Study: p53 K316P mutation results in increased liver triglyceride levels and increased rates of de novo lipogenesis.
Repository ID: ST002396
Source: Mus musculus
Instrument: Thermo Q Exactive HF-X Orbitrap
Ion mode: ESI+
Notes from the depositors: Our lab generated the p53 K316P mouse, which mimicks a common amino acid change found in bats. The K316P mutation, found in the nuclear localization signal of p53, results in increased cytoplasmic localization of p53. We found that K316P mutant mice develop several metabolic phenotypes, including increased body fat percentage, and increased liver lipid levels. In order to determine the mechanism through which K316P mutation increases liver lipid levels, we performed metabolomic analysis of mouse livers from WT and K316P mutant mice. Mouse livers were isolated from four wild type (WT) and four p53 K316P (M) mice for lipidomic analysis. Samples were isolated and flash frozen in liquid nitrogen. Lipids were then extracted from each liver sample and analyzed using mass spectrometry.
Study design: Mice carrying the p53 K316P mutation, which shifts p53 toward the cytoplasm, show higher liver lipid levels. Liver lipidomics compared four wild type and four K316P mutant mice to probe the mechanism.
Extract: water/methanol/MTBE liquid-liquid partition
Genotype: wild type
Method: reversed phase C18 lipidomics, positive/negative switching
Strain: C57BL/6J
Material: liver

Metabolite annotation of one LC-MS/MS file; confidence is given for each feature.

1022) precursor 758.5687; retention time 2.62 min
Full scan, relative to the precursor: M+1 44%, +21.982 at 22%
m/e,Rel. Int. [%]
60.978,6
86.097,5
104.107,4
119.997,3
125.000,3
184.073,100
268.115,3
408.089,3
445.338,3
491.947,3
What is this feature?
Level 3: PC 34:2 | C42H80NO8P | [M+H]+.
Annotated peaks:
  m/z 86.097 C5H12N+
  m/z 104.107 C5H14NO+
  m/z 184.073 C5H15NO4P+

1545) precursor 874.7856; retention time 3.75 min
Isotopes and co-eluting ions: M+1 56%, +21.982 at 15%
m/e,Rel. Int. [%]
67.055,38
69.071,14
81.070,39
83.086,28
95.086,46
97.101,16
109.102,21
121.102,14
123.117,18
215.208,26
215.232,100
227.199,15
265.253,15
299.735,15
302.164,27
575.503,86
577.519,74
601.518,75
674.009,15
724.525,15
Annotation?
Lipid: TG 52:3 (C55H100O6, [M+NH4]+).
Annotated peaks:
  m/z 67.055 C5H7+
  m/z 69.071 C5H9+
  m/z 81.070 C6H9+
  m/z 83.086 C6H11+
  m/z 95.086 C7H11+
  m/z 97.101 C7H13+
  m/z 109.102 C8H13+
  m/z 121.102 C9H13+
  m/z 123.117 C9H15+
  m/z 265.253 C18H33O+
  m/z 577.519 C37H69O4+

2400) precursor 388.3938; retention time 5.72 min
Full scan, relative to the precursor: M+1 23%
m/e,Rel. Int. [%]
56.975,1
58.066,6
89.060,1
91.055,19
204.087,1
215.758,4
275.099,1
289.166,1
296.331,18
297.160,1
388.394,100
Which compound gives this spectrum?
[M]+ of C27H50N: N-Benzyldimethylstearyl ammonium, CCCCCCCCCCCCCCCCCC[N+](C)(C)Cc1ccccc1, or an isomer much like it. Class: Benzene and substituted derivatives. (p = 0.95).
Annotated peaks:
  m/z 58.066 C3H8N+
  m/z 91.055 C7H7+
  m/z 296.331 C20H42N+ loss of C7H8
  m/z 388.394 C27H50N+ (precursor)
Possible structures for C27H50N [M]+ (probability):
  N-Benzyldimethylstearyl ammonium, CCCCCCCCCCCCCCCCCC[N+](C)(C)Cc1ccccc1, p=0.95
  other, p=0.05

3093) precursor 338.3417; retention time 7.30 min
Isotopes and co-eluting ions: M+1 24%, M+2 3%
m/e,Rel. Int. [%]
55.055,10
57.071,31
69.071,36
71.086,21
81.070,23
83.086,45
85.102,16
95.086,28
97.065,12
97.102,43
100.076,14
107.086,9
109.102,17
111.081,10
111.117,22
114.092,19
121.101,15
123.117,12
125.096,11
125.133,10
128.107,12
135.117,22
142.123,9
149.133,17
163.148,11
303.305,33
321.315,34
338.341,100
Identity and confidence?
FA 22:1 amide, C22H43NO, [M+H]+ (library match). Double-bond position and branching are not determined.
Annotated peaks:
  m/z 55.055 C4H7+
  m/z 57.071 C4H9+
  m/z 69.071 C5H9+
  m/z 71.086 C5H11+
  m/z 81.070 C6H9+
  m/z 83.086 C6H11+
  m/z 85.102 C6H13+
  m/z 95.086 C7H11+
  m/z 97.065 C6H9O+
  m/z 97.102 C7H13+
  m/z 100.076 C5H10NO+
  m/z 107.086 C8H11+
  m/z 109.102 C8H13+
  m/z 111.081 C7H11O+
  m/z 111.117 C8H15+
  m/z 114.092 C6H12NO+
  m/z 121.101 C9H13+
  m/z 123.117 C9H15+
  m/z 125.096 C8H13O+
  m/z 125.133 C9H17+
  m/z 128.107 C7H14NO+
  m/z 135.117 C10H15+
  m/z 142.123 C8H16NO+
  m/z 149.133 C11H17+
  m/z 303.305 C22H39+ loss of H2O + NH3
  m/z 338.341 C22H44NO+ (precursor)

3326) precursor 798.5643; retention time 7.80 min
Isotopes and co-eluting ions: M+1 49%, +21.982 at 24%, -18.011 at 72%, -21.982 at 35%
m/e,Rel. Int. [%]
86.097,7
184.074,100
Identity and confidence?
[M+H]+ of PC 36:4;O, C44H80NO9P. (p = 0.98).
Annotated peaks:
  m/z 86.097 C5H12N+
  m/z 184.074 C5H15NO4P+

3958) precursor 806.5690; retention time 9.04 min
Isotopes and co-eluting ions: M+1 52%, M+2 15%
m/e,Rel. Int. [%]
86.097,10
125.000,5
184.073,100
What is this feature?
Lipid: PC 38:6 (C46H80NO8P, [M+H]+).
Annotated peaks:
  m/z 86.097 C5H12N+
  m/z 125.000 C2H6O4P+
  m/z 184.073 C5H15NO4P+

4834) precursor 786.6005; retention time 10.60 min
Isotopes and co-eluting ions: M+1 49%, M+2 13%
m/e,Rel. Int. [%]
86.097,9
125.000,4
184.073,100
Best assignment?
[M+H]+ of PC 36:2, C44H84NO8P (rule-based lipid annotation). Only the total of carbons and double bonds is known.
Annotated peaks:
  m/z 86.097 C5H12N+
  m/z 125.000 C2H6O4P+
  m/z 184.073 C5H15NO4P+

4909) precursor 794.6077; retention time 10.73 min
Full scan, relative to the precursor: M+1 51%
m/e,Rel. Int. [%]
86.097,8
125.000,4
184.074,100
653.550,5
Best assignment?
Level 3: PC O-38:5 | C46H84NO7P | [M+H]+.
Annotated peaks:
  m/z 86.097 C5H12N+
  m/z 184.074 C5H15NO4P+

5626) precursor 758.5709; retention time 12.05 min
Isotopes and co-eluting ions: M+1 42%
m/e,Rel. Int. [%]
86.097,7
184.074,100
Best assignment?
[M+H]+ of PC 34:2, C42H80NO8P. (p = 0.97).
Annotated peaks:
  m/z 86.097 C5H12N+
  m/z 184.074 C5H15NO4P+
